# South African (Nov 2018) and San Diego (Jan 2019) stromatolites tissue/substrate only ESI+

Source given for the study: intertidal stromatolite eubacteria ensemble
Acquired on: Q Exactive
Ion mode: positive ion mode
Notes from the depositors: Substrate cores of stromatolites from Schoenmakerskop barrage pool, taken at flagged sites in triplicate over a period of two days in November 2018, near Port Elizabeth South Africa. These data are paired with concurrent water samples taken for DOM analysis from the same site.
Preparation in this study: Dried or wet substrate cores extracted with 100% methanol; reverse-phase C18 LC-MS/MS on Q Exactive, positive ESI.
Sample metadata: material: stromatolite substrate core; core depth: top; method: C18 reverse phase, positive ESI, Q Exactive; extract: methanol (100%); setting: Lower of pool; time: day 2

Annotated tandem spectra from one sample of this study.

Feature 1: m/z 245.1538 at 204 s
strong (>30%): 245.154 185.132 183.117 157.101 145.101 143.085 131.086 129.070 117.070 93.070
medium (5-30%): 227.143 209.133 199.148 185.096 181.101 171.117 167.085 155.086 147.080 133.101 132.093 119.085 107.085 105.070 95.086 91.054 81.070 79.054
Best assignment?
Composition C16H21O2+; not identified further.
Assigned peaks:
- 245.154 precursor
- 227.143 C16H19O+ (H2O lost)
- 209.133 C16H17+ (2 H2O lost)
- 199.148 C15H19+ (CH2O2 lost)
- 185.132 C14H17+ (C2H4O2 lost)
- 185.096 C13H13O+ (C3H8O lost)
- 183.117 C14H15+ (C2H6O2 lost)
- 181.101 C14H13+ (C2H8O2 lost)
- 171.117 C13H15+ (C3H6O2 lost)
- 167.085 C13H11+ (C3H10O2 lost)
- 157.101 C12H13+ (C4H8O2 lost)
- 155.086 C12H11+ (C4H10O2 lost)
- 147.080 C10H11O+ (C6H10O lost)
- 145.101 C11H13+
- 143.085 C11H11+
- 133.101 C10H13+
- 132.093 C10H12+•
- 131.086 C10H11+
- 129.070 C10H9+
- 119.085 C9H11+
- 117.070 C9H9+
- 107.085 C8H11+
- 105.070 C8H9+
- 95.086 C7H11+
- 93.070 C7H9+
- 91.054 C7H7+
- 81.070 C6H9+
- 79.054 C6H7+

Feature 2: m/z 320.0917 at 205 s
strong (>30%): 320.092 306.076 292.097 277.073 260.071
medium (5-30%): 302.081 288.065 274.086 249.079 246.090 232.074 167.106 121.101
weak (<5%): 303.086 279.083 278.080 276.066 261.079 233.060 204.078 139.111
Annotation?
Composition C19H14NO4+; not identified further.
Assigned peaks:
- 320.092 precursor
- 306.076 C18H12NO4+ (CH2 lost)
- 302.081 C19H12NO3+ (H2O lost)
- 292.097 C18H14NO3+ (CO lost)
- 288.065 C18H10NO3+ (CH4O lost)
- 277.073 C17H11NO3+•
- 276.066 C17H10NO3+ (C2H4O lost)
- 274.086 C18H12NO2+ (CH2O2 lost)
- 260.071 C17H10NO2+ (C2H4O2 lost)
- 246.090 C17H12NO+ (C2H2O3 lost)

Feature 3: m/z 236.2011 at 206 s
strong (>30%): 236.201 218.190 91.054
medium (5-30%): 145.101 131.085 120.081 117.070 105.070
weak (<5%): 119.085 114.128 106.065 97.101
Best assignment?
Ion C15H26NO+, likely [M+H]+ of C15H25NO; structure open. Likely class: Benzene and substituted derivatives.
Chance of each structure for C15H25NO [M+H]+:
- 2-amino-1-phenylnonan-3-ol, CCCCCCC(O)C(N)Cc1ccccc1 0.23
- 2-amino-7-methyl-1-phenyloctan-3-ol, CC(C)CCCC(O)C(N)Cc1ccccc1 0.04
- none of these 0.73
Assigned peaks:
- 236.201 precursor
- 218.190 C15H24N+ (H2O lost)
- 120.081 C8H10N+
- 117.070 C9H9+
- 105.070 C8H9+
- 97.101 C7H13+
- 91.054 C7H7+

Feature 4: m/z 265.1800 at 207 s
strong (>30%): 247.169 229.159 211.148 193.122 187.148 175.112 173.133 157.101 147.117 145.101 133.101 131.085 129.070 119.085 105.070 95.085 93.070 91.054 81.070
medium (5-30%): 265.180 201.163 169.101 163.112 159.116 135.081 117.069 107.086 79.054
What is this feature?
Composition C16H25O3+; not identified further.
Assigned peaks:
- 265.180 precursor
- 247.169 C16H23O2+ (H2O lost)
- 229.159 C16H21O+ (2 H2O lost)
- 211.148 C16H19+ (3 H2O lost)
- 201.163 C15H21+ (CH2O2 + H2O lost)
- 193.122 C12H17O2+ (C4H8O lost)
- 187.148 C14H19+ (C2H6O3 lost)
- 175.112 C12H15O+ (C4H10O2 lost)
- 173.133 C13H17+ (C3H8O3 lost)
- 169.101 C13H13+ (C3H12O3 lost)
- 163.112 C11H15O+
- 159.116 C12H15+
- 147.117 C11H15+
- 145.101 C11H13+
- 135.081 C9H11O+
- 133.101 C10H13+
- 131.085 C10H11+
- 129.070 C10H9+
- 119.085 C9H11+
- 117.069 C9H9+
- 107.086 C8H11+
- 105.070 C8H9+
- 95.085 C7H11+
- 93.070 C7H9+
- 91.054 C7H7+
- 81.070 C6H9+
- 79.054 C6H7+

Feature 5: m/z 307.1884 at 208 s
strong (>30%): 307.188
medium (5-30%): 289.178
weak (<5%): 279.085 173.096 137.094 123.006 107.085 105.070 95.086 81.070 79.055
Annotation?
Composition C16H28NaO4+; not identified further. Another ion of the same compound would help confirm this.
Assigned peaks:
- 307.188 precursor
- 289.178 C16H26NaO3+ (H2O lost)
- 137.094 C7H14NaO+
- 107.085 C8H11+
- 105.070 C8H9+
- 95.086 C7H11+
- 81.070 C6H9+
- 79.055 C6H7+

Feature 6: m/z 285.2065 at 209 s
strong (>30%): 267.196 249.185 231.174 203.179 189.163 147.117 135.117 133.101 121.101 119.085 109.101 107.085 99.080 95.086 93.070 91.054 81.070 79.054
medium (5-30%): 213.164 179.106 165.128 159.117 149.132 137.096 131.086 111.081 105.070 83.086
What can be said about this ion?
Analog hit: FA 18:2;O3 | [M+H-H2O]+ | delta -26.0157 | -C2H2. That gives C16H29O4+. Treat the relationship as a lead only.
Assigned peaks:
- 267.196 C16H27O3+ (H2O lost)
- 249.185 C16H25O2+ (2 H2O lost)
- 231.174 C16H23O+ (3 H2O lost)
- 213.164 C16H21+ (H8O4 lost)
- 203.179 C15H23+ (CH6O4 lost)
- 165.128 C11H17O+
- 149.132 C11H17+
- 147.117 C11H15+
- 137.096 C9H13O+
- 135.117 C10H15+
- 133.101 C10H13+
- 131.086 C10H11+
- 121.101 C9H13+
- 119.085 C9H11+
- 111.081 C7H11O+
- 109.101 C8H13+
- 107.085 C8H11+
- 105.070 C8H9+
- 99.080 C6H11O+
- 95.086 C7H11+
- 93.070 C7H9+
- 91.054 C7H7+
- 83.086 C6H11+
- 81.070 C6H9+
- 79.054 C6H7+

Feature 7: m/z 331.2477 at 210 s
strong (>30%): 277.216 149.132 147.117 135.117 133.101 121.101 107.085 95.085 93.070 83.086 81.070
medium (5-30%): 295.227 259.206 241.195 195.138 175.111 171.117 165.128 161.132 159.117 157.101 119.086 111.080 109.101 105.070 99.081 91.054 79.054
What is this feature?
Level 3: related to the [M+H]+ ion of 13,14-dihydro Prostaglandin E1, CCCCCC(O)CCC1C(O)CC(=O)C1CCCCCCC(=O)O, with -C2H2 (-26.0157 Da). Formula C18H34O5, [M+H]+. The scaffold is a hypothesis.
Assigned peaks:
- 295.227 C18H31O3+ (2 H2O lost)
- 277.216 C18H29O2+ (3 H2O lost)
- 259.206 C18H27O+ (H8O4 lost)
- 241.195 C18H25+ (H10O5 lost)
- 171.117 C13H15+
- 161.132 C12H17+
- 159.117 C12H15+
- 149.132 C11H17+
- 147.117 C11H15+
- 135.117 C10H15+
- 133.101 C10H13+
- 121.101 C9H13+
- 119.086 C9H11+
- 111.080 C7H11O+
- 109.101 C8H13+
- 107.085 C8H11+
- 105.070 C8H9+
- 95.085 C7H11+
- 93.070 C7H9+
- 91.054 C7H7+
- 83.086 C6H11+
- 81.070 C6H9+
- 79.054 C6H7+

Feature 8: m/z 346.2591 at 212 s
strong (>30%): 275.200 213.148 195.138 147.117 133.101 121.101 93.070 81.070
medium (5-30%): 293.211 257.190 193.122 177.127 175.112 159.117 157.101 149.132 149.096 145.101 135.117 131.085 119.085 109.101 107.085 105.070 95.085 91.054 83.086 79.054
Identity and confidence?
Ion C18H36NO5+, likely [M+NH4]+ of C18H32O5; structure open. Likely class: Fatty Acyls.
Assigned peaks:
- 293.211 C18H29O3+ (2 H2O + NH3 lost)
- 275.200 C18H27O2+ (H9NO3 lost)
- 257.190 C18H25O+ (H11NO4 lost)
- 213.148 C12H21O3+
- 177.127 C12H17O+
- 175.112 C12H15O+
- 159.117 C12H15+
- 157.101 C12H13+
- 149.132 C11H17+
- 149.096 C10H13O+
- 147.117 C11H15+
- 145.101 C11H13+
- 135.117 C10H15+
- 133.101 C10H13+
- 131.085 C10H11+
- 121.101 C9H13+
- 119.085 C9H11+
- 109.101 C8H13+
- 107.085 C8H11+
- 105.070 C8H9+
- 95.085 C7H11+
- 93.070 C7H9+
- 91.054 C7H7+
- 83.086 C6H11+
- 81.070 C6H9+
- 79.054 C6H7+

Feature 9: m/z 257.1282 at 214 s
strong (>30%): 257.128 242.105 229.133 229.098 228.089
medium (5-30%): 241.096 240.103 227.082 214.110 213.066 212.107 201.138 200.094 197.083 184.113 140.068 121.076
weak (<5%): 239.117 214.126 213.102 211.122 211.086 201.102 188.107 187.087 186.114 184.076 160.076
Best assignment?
Composition C15H17N2O2+; not identified further. Possibly formed in the source.
Assigned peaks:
- 257.128 precursor
- 242.105 C14H14N2O2+•
- 241.096 C14H13N2O2+ (CH4 lost)
- 240.103 C15H14NO2+ (NH3 lost)
- 239.117 C15H15N2O+ (H2O lost)
- 229.133 C14H17N2O+ (CO lost)
- 229.098 C13H13N2O2+ (C2H4 lost)
- 228.089 C13H12N2O2+•
- 227.082 C13H11N2O2+ (C2H6 lost)
- 213.102 C13H13N2O+ (C2H4O lost)
- 213.066 C12H9N2O2+ (C3H8 lost)
- 212.107 C14H14NO+ (CH3NO lost)
- 211.086 C13H11N2O+ (C2H6O lost)
- 201.138 C13H17N2+ (C2O2 lost)
- 201.102 C12H13N2O+ (C3H4O lost)
- 200.094 C12H12N2O+•
- 197.083 C13H11NO+•
- 184.113 C13H14N+ (C2H3NO2 lost)
- 184.076 C12H10NO+ (C3H7NO lost)
- 121.076 C7H9N2+

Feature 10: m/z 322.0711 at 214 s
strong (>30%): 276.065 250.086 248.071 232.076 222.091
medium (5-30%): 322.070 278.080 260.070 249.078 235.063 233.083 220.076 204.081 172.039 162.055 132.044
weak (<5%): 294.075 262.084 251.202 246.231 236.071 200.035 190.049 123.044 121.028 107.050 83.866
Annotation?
Ion C18H12NO5+, likely [M+H]+ of C18H11NO5; structure open.
Assigned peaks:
- 322.070 precursor
- 276.065 C17H10NO3+ (CH2O2 lost)
- 260.070 C17H10NO2+ (CH2O3 lost)
- 250.086 C16H12NO2+ (C2O3 lost)
- 249.078 C16H11NO2+•
- 248.071 C16H10NO2+ (C2H2O3 lost)
- 233.083 C16H11NO+•
- 232.076 C16H10NO+ (C2H2O4 lost)
- 222.091 C15H12NO+ (C3O4 lost)
- 220.076 C15H10NO+
- 204.081 C15H10N+
- 172.039 C10H6NO2+
- 132.044 C8H6NO+
- 121.028 C7H5O2+

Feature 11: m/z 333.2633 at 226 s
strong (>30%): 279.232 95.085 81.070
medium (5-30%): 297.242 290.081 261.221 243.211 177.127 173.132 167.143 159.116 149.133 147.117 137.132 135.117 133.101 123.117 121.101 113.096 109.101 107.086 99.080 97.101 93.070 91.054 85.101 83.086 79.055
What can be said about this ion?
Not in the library, but it fragments like FA 18:1;O2 offset by +18.0106 = +H2O. That gives C18H37O5+. Reads as water added: a hydrated form, or a less dehydrated ion of the same compound. The link is tentative.
Assigned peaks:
- 297.242 C18H33O3+ (2 H2O lost)
- 279.232 C18H31O2+ (3 H2O lost)
- 261.221 C18H29O+ (H8O4 lost)
- 243.211 C18H27+ (H10O5 lost)
- 173.132 C13H17+
- 167.143 C11H19O+
- 149.133 C11H17+
- 147.117 C11H15+
- 137.132 C10H17+
- 135.117 C10H15+
- 133.101 C10H13+
- 123.117 C9H15+
- 121.101 C9H13+
- 113.096 C7H13O+
- 109.101 C8H13+
- 107.086 C8H11+
- 99.080 C6H11O+
- 97.101 C7H13+
- 95.085 C7H11+
- 93.070 C7H9+
- 91.054 C7H7+
- 85.101 C6H13+
- 83.086 C6H11+
- 81.070 C6H9+
- 79.055 C6H7+

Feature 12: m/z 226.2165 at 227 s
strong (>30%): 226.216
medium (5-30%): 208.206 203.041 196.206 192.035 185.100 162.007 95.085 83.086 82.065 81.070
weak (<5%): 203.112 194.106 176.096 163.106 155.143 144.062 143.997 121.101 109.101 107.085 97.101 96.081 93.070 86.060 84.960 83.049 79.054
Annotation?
Composition C14H28NO+; not identified further.
Assigned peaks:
- 226.216 precursor
- 208.206 C14H26N+ (H2O lost)
- 196.206 C13H26N+ (CH2O lost)
- 155.143 C10H19O+ (C4H9N lost)
- 121.101 C9H13+
- 109.101 C8H13+
- 107.085 C8H11+
- 97.101 C7H13+
- 96.081 C6H10N+
- 95.085 C7H11+
- 93.070 C7H9+
- 86.060 C4H8NO+
- 83.086 C6H11+
- 83.049 C5H7O+
- 82.065 C5H8N+
- 81.070 C6H9+
- 79.054 C6H7+

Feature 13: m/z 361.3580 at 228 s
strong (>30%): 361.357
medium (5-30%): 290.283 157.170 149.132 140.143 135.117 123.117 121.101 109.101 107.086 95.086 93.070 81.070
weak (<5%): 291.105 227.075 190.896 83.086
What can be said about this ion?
Ion C24H45N2+, likely [M+H]+ of C24H44N2; structure open.
Chance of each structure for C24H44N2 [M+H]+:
- CC(C)=CCCC(C)=CCCC(C)=CCN(CC=C(C)C)CCCCN (in silico) 0.21
- none of these 0.79
Assigned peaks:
- 361.357 precursor
- 290.283 C20H36N+ (C4H9N lost)
- 157.170 C9H21N2+
- 149.132 C11H17+
- 140.143 C9H18N+
- 135.117 C10H15+
- 123.117 C9H15+
- 121.101 C9H13+
- 109.101 C8H13+
- 107.086 C8H11+
- 95.086 C7H11+
- 93.070 C7H9+
- 83.086 C6H11+
- 81.070 C6H9+

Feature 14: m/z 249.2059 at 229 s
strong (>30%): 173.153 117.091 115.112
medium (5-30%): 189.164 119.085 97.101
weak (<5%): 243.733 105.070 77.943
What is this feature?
Composition C13H29O4+; not identified further. Likely class: Organooxygen compounds.
Assigned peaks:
- 173.153 C10H21O2+ (C3H8O2 lost)
- 119.085 C9H11+
- 117.091 C6H13O2+
- 115.112 C7H15O+
- 105.070 C8H9+
- 97.101 C7H13+

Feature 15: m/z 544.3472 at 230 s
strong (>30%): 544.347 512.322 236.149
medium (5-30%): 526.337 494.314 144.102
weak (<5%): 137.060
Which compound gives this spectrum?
Formula C28H49NO9 ([M+H]+), rings plus double bonds: 5. No structure assigned.
Assigned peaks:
- 544.347 precursor
- 526.337 C28H48NO8+ (H2O lost)
- 512.322 C27H46NO8+ (CH4O lost)
- 236.149 C10H22NO5+
- 144.102 C7H14NO2+

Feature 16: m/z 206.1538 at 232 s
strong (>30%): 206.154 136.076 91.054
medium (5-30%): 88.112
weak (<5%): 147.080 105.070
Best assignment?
Ion C13H20NO+, likely [M+H]+ of C13H19NO; structure open. Likely class: Benzene and substituted derivatives.
Chance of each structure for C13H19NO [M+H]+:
- N-pentyl-2-phenylacetamide, CCCCCNC(=O)Cc1ccccc1 0.09
- N-(2-methylbutyl)-2-phenylacetamide, CCC(C)CNC(=O)Cc1ccccc1 0.07
- none of these 0.84
Assigned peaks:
- 206.154 precursor
- 136.076 C8H10NO+ (C5H10 lost)
- 91.054 C7H7+
- 88.112 C5H14N+

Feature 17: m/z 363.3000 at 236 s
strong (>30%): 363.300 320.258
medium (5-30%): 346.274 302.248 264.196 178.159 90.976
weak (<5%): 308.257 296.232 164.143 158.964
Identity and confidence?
Best ion formula, uncertain: C22H39N2O2+.
Assigned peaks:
- 363.300 precursor
- 346.274 C22H36NO2+ (NH3 lost)
- 320.258 C20H34NO2+ (C2H5N lost)
- 302.248 C20H32NO+ (C2H7NO lost)
- 264.196 C16H26NO2+ (C6H13N lost)
- 178.159 C12H20N+
- 164.143 C11H18N+

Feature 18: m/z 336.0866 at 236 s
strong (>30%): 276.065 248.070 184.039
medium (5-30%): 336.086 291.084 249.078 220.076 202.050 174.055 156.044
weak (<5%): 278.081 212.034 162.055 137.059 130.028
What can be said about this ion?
Composition C19H14NO5+; not identified further.
Assigned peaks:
- 336.086 precursor
- 276.065 C17H10NO3+ (C2H4O2 lost)
- 248.070 C16H10NO2+ (C3H4O3 lost)
- 220.076 C15H10NO+
- 202.050 C11H8NO3+
- 184.039 C11H6NO2+
- 174.055 C10H8NO2+
- 156.044 C10H6NO+

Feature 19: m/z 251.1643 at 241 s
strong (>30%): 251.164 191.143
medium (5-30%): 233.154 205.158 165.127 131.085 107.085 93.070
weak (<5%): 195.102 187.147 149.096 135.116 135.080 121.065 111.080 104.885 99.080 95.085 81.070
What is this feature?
Composition C15H23O3+; not identified further.
Assigned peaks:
- 251.164 precursor
- 233.154 C15H21O2+ (H2O lost)
- 205.158 C14H21O+ (CH2O2 lost)
- 191.143 C13H19O+ (C2H4O2 lost)
- 165.127 C11H17O+ (C4H6O2 lost)
- 149.096 C10H13O+
- 135.080 C9H11O+
- 131.085 C10H11+
- 121.065 C8H9O+
- 107.085 C8H11+
- 93.070 C7H9+

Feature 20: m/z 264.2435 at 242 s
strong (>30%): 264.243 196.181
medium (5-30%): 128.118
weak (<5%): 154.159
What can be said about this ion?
Ion C16H30N3+, likely [M+H]+ of C16H29N3; structure open.
Chance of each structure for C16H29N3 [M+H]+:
- 1,2,3-tris(3-methylbut-2-enyl)guanidine, CC(C)=CCN=C(NCC=C(C)C)NCC=C(C)C 0.21
- CC(C)=CCNC(=N)N(CC=C(C)C)CC=C(C)C (in silico) 0.13
- none of these 0.66
Assigned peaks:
- 264.243 precursor
- 196.181 C11H22N3+ (C5H8 lost)
- 128.118 C6H14N3+

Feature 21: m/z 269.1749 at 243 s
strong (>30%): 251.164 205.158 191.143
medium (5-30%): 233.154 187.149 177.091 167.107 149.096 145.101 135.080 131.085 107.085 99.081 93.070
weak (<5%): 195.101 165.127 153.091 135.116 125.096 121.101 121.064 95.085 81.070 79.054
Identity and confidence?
Ion C15H25O4+, likely [M+H]+ of C15H24O4; structure open.
Assigned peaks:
- 251.164 C15H23O3+ (H2O lost)
- 233.154 C15H21O2+ (2 H2O lost)
- 205.158 C14H21O+ (CH2O2 + H2O lost)
- 191.143 C13H19O+ (C2H6O3 lost)
- 187.149 C14H19+ (CH6O4 lost)
- 167.107 C10H15O2+
- 149.096 C10H13O+
- 145.101 C11H13+
- 135.080 C9H11O+
- 131.085 C10H11+
- 121.101 C9H13+
- 107.085 C8H11+
- 99.081 C6H11O+
- 93.070 C7H9+

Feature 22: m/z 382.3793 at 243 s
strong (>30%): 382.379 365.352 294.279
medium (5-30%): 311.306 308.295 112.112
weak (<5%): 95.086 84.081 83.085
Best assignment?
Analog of FA 15:1 amide of spermidine; mass difference +14.0157, +CH2. Likely C23H47N3O, observed as [M+H]+. The scaffold is a hypothesis.
Assigned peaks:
- 382.379 precursor
- 365.352 C23H45N2O+ (NH3 lost)
- 311.306 C19H39N2O+ (C4H9N lost)
- 308.295 C20H38NO+ (C3H10N2 lost)
- 294.279 C19H36NO+ (C4H12N2 lost)
- 112.112 C7H14N+
- 95.086 C7H11+
- 84.081 C5H10N+
- 83.085 C6H11+
